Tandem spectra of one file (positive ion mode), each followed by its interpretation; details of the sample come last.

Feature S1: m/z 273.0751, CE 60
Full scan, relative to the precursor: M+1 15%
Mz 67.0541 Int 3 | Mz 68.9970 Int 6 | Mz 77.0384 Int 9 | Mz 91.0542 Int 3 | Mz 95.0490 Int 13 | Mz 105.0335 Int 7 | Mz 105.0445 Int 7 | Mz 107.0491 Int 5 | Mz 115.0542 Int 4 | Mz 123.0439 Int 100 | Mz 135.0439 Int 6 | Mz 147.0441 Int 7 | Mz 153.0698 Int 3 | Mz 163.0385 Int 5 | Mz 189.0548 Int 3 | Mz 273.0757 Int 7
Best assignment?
Level 3: related to the [M+H]+ ion of a known compound, O=c1cc(-c2ccc(O)c(O)c2O)oc2ccccc12, with +H2 (+2.0157 Da). (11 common, 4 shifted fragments) Formula C15H12O5, [M+H]+. Treat the relationship as a lead only. Retention time: 3.5 min.

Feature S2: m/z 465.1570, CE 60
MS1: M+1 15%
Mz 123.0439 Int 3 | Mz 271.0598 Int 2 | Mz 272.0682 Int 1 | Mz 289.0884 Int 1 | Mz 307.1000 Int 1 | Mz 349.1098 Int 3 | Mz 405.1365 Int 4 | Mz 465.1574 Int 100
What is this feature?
Composition C17H30NaO13+; not identified further. (p = 0.93). Retention time: 3.5 min.

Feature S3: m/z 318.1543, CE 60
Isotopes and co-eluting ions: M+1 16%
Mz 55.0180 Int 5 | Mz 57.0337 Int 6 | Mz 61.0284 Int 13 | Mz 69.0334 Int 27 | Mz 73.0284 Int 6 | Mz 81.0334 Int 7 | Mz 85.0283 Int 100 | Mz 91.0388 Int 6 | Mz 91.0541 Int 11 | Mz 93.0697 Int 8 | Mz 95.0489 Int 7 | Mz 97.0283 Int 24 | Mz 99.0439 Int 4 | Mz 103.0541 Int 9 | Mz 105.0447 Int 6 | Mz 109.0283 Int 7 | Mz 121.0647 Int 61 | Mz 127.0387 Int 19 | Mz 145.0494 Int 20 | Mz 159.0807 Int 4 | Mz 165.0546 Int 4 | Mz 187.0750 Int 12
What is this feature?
C14H20O7, seen as [M+NH4]+. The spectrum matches Salidroside, OCC1OC(OCCc2ccc(O)cc2)C(O)C(O)C1O (MSI level 2). The isomer 2-[4-(2-hydroxyethyl)phenoxy]-6-(hydroxymethyl)oxane-3,4,5-triol (OCCc1ccc(OC2OC(CO)C(O)C(O)C2O)cc1) fits about as well. Retention time: 3.5 min.

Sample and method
Acquired on: Thermo Q Exactive Orbitrap
Run details: method: positive mode; run type: pooled QC; material: Plant; chromatography: Reversed phase; ACQUITY UPLC BEH C18 (100 x 2.1mm,1.7um)
Dataset: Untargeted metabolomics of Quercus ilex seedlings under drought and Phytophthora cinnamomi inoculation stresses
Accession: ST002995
